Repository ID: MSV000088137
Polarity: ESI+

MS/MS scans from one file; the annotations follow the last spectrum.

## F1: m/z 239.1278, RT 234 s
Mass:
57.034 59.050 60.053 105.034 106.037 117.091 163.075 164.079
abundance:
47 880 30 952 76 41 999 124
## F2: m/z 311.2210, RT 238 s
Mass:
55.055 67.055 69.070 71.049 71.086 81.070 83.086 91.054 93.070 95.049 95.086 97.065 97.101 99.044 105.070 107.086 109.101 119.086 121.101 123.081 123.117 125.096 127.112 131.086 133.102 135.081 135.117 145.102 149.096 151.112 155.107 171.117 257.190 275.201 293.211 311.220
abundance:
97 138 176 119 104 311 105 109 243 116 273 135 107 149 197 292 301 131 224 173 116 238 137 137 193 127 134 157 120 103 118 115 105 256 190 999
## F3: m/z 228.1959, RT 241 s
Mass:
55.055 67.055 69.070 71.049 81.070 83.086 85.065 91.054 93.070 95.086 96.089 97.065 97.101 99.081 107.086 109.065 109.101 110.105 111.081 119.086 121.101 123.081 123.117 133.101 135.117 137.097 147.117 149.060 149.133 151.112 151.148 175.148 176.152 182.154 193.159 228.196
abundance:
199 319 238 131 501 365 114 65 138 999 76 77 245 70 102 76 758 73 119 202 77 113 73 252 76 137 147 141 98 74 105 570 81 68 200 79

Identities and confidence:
F1 (239.1278): C13H19O4+; most likely C13H18O4 as [M+H]+. No structure assigned. Class: Benzene and substituted derivatives.
Peak assignments: 57.034 C3H5O+ (C10H14O3 lost); 59.050 C3H7O+ (C10H12O3 lost); 105.034 C7H5O+ (C6H14O3 lost); 117.091 C6H13O2+ (C7H6O2 lost); 163.075 C10H11O2+ (C3H8O2 lost)
Structure candidates for C13H18O4 [M+H]+, most likely first: 1-(1-hydroxypropan-2-yloxy)propan-2-yl benzoate, CC(CO)OCC(C)OC(=O)c1ccccc1: 5%; 3-(3-hydroxypropoxy)propyl benzoate, O=C(OCCCOCCCO)c1ccccc1: 4%; 1-(2-hydroxypropoxy)propan-2-yl benzoate, CC(O)COCC(C)OC(=O)c1ccccc1: 3%; other: 88%
F2 (311.2210): Level 3: C18H32O5 | [M+H-H2O]+ | FA 18:2;O3 or isomer. Class: fatty acid.
Peak assignments: 55.055 C4H7+; 67.055 C5H7+; 69.070 C5H9+; 81.070 C6H9+; 83.086 C6H11+; 91.054 C7H7+; 93.070 C7H9+; 95.049 C6H7O+; 95.086 C7H11+; 97.065 C6H9O+; 97.101 C7H13+; 105.070 C8H9+; 107.086 C8H11+; 109.101 C8H13+; 119.086 C9H11+ (C9H20O4 lost); 121.101 C9H13+ (C9H18O4 lost); 123.081 C8H11O+ (C10H20O3 lost); 123.117 C9H15+ (C9H16O4 lost); 125.096 C8H13O+ (C10H18O3 lost); 131.086 C10H11+ (C8H20O4 lost); 133.102 C10H13+ (C8H18O4 lost); 135.081 C9H11O+ (C9H20O3 lost); 135.117 C10H15+ (C8H16O4 lost); 145.102 C11H13+ (C7H18O4 lost); 149.096 C10H13O+ (C8H18O3 lost); 151.112 C10H15O+ (C8H16O3 lost); 171.117 C13H15+ (C5H16O4 lost); 257.190 C18H25O+ (3 H2O lost); 275.201 C18H27O2+ (2 H2O lost); 293.211 C18H29O3+ (H2O lost); 311.220 C18H31O4+ (precursor)
F3 (228.1959): Ion formula C13H26NO2+; adduct and structure open. Class: Fatty Acyls.
Peak assignments: 55.055 C4H7+ (C9H19NO2 lost); 67.055 C5H7+ (C8H19NO2 lost); 69.070 C5H9+ (C8H17NO2 lost); 71.049 C4H7O+ (C9H19NO lost); 81.070 C6H9+ (C7H17NO2 lost); 83.086 C6H11+ (C7H15NO2 lost); 85.065 C5H9O+ (C8H17NO lost); 91.054 C7H7+ (C6H19NO2 lost); 93.070 C7H9+ (C6H17NO2 lost); 95.086 C7H11+ (C6H15NO2 lost); 97.065 C6H9O+ (C7H17NO lost); 97.101 C7H13+ (C6H13NO2 lost); 99.081 C6H11O+ (C7H15NO lost); 107.086 C8H11+ (C5H15NO2 lost); 109.065 C7H9O+ (C6H17NO lost); 109.101 C8H13+ (C5H13NO2 lost); 111.081 C7H11O+ (C6H15NO lost); 119.086 C9H11+ (C4H15NO2 lost); 121.101 C9H13+ (C4H13NO2 lost); 123.081 C8H11O+ (C5H15NO lost); 123.117 C9H15+ (C4H11NO2 lost); 133.101 C10H13+ (C3H13NO2 lost); 135.117 C10H15+ (C3H11NO2 lost); 147.117 C11H15+ (C2H11NO2 lost); 149.133 C11H17+ (C2H9NO2 lost); 151.112 C10H15O+ (C3H11NO lost); 151.148 C11H19+ (C2H7NO2 lost); 175.148 C13H19+ (2 H2O + NH3 lost); 182.154 C11H20NO+ (C2H6O lost); 193.159 C13H21O+ (H2O + NH3 lost); 228.196 C13H26NO2+ (precursor)
